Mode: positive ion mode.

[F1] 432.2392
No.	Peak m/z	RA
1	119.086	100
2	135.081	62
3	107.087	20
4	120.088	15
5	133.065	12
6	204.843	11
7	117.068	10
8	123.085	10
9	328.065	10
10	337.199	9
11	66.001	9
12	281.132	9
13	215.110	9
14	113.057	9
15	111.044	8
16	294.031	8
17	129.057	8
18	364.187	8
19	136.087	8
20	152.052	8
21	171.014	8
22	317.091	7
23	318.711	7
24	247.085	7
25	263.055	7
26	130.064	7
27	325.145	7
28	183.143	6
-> Ion formula C24H34NO6+; adduct and structure open. Estimated probability 0.92. Retention 4.8 min.
Annotated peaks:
- 337.199: C19H29O5+ loss of C5H5NO
- 263.055: C13H11O6+
- 135.081: C9H11O+
- 133.065: C9H9O+
- 130.064: C9H8N+
- 119.086: C9H11+
- 111.044: C6H7O2+

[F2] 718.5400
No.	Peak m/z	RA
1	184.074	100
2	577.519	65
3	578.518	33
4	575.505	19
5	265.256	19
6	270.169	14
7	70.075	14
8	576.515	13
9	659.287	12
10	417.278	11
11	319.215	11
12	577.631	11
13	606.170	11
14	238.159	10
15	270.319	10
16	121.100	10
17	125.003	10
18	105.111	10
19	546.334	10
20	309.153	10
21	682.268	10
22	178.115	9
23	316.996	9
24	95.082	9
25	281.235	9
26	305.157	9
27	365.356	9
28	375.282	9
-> Ion formula C39H77NO8P+; adduct and structure open. Likely class: Glycerophospholipids. Estimated probability 0.98. Retention 7.0 min.
Annotated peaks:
- 577.519: C37H69O4+
- 575.505: C37H67O4+
- 417.278: C22H42O5P+
- 319.215: C19H29NO3+•
- 270.169: C14H24NO4+
- 238.159: C17H20N+
- 184.074: C12H10NO+

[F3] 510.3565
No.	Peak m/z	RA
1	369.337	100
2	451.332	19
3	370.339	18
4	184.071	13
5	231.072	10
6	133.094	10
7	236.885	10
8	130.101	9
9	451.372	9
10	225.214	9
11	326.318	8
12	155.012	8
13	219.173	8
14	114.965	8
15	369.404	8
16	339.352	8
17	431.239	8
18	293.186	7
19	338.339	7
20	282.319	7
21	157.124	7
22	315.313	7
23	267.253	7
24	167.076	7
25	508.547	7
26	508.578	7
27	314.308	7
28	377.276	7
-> Ion formula C25H53NO7P+; adduct and structure open. Likely class: Glycerophospholipids. Estimated probability 0.95. Retention 7.3 min.
Annotated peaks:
- 369.337: C23H45O3+
- 338.339: C22H44NO+
- 293.186: C14H30O4P+
- 219.173: C15H23O+

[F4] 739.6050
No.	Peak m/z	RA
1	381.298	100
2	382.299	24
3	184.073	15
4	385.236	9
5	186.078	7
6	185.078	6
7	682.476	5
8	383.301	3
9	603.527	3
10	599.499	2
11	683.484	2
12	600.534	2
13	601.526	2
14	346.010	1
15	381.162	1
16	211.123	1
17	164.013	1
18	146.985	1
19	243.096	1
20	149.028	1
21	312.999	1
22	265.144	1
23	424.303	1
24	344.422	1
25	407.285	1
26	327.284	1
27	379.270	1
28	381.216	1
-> Ion formula C42H84NaO8+; adduct and structure open. Estimated probability 0.96. Retention 8.4 min.
Annotated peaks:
- 184.073: C9H12O4+•

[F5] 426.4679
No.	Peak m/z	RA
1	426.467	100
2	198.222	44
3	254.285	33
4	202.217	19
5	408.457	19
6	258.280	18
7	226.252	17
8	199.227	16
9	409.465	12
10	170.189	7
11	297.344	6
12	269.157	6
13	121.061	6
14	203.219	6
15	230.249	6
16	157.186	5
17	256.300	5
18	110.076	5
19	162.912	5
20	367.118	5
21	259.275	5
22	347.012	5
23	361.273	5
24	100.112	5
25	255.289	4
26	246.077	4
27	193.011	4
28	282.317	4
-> Best ion formula, uncertain: C28H60NO+. Estimated probability 0.68. Retention 10.3 min.
Annotated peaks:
- 426.467: precursor
- 408.457: C28H58N+ loss of H2O
- 258.280: C16H36NO+
- 256.300: C17H38N+
- 254.285: C17H36N+
- 230.249: C14H32NO+
- 226.252: C15H32N+
- 202.217: C12H28NO+
- 198.222: C13H28N+
- 170.189: C11H24N+
- 100.112: C6H14N+
Possible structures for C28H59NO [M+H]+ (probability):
- N,N-di(tetradecyl)hydroxylamine, CCCCCCCCCCCCCCN(O)CCCCCCCCCCCCCC 0.14
- 1-[butyl(dodecyl)amino]dodecan-3-ol, CCCCCCCCCCCCN(CCCC)CCC(O)CCCCCCCCC 0.05
- 1-(dodecylamino)hexadecan-2-ol, CCCCCCCCCCCCCCC(O)CNCCCCCCCCCCCC 0.03
- something else 0.78

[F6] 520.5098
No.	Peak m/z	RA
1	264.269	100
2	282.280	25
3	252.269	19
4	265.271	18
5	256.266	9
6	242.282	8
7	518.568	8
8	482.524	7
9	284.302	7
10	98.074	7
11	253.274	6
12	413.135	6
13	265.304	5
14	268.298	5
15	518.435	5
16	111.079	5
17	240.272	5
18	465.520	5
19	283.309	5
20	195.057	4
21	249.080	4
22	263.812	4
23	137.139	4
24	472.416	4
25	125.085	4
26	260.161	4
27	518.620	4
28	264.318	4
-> Lipid: Cer 18:1;O2/16:0 (C34H67NO3, [M+H-H2O]+). Retention 11.0 min.
Annotated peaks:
- 282.280: C18H36NO+
- 264.269: C18H34N+
- 252.269: C17H34N+
- 111.079: C7H11O+

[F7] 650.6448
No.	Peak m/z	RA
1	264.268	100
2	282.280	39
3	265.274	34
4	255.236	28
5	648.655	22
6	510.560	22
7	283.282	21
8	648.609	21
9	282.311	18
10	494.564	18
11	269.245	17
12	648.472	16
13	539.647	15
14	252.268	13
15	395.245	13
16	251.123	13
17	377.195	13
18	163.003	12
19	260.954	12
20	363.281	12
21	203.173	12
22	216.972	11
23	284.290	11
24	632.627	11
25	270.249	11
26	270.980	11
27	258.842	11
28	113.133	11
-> ceramide; Cer 18:1;O2/24:0; C42H83NO3; [M+H]+. Double-bond positions are not determined. Retention 11.4 min.
Annotated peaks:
- 510.560: C34H72NO+
- 494.564: C34H72N+
- 282.280: C18H36NO+
- 264.268: C18H34N+
- 252.268: C17H34N+
- 113.133: C8H17+

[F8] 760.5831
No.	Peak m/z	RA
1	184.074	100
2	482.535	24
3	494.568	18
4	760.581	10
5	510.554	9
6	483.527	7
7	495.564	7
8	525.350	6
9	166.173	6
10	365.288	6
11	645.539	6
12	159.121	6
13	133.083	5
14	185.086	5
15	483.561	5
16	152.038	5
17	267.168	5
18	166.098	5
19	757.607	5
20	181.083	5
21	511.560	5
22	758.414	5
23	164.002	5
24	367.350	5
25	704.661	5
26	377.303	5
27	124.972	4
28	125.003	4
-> Fragments are those of a phosphatidylcholine. Mass fits PC 34:1, C42H82NO8P, as [M+H]+. Retention 11.4 min.
Annotated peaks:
- 760.581: precursor
- 645.539: C41H74O3P+
- 494.568: C34H72N+
- 377.303: C24H41O3+
- 184.074: C5H15NO4P+

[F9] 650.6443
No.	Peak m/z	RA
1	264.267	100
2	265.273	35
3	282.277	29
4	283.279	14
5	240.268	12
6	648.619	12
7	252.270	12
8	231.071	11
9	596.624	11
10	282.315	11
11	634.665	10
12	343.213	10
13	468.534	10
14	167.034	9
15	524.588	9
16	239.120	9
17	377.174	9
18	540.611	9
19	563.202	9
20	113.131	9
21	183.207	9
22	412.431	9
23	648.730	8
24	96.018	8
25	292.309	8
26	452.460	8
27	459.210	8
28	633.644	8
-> [M+H]+ of Cer 18:1;O2/24:0, C42H83NO3 (rule-based lipid annotation). Retention 12.0 min.
Annotated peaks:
- 282.315: C19H40N+
- 282.277: C18H36NO+
- 264.267: C18H34N+
- 240.268: C16H34N+

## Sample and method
Organism listed for the study: Pseudomonas aeruginosa group
Instrument: maXis
Sample: material: sputum culture in artificial CF medium; health: cystic fibrosis; setting: pH 85
Dataset: WinCF pH Experiments
Keywords: cystic fibrosis
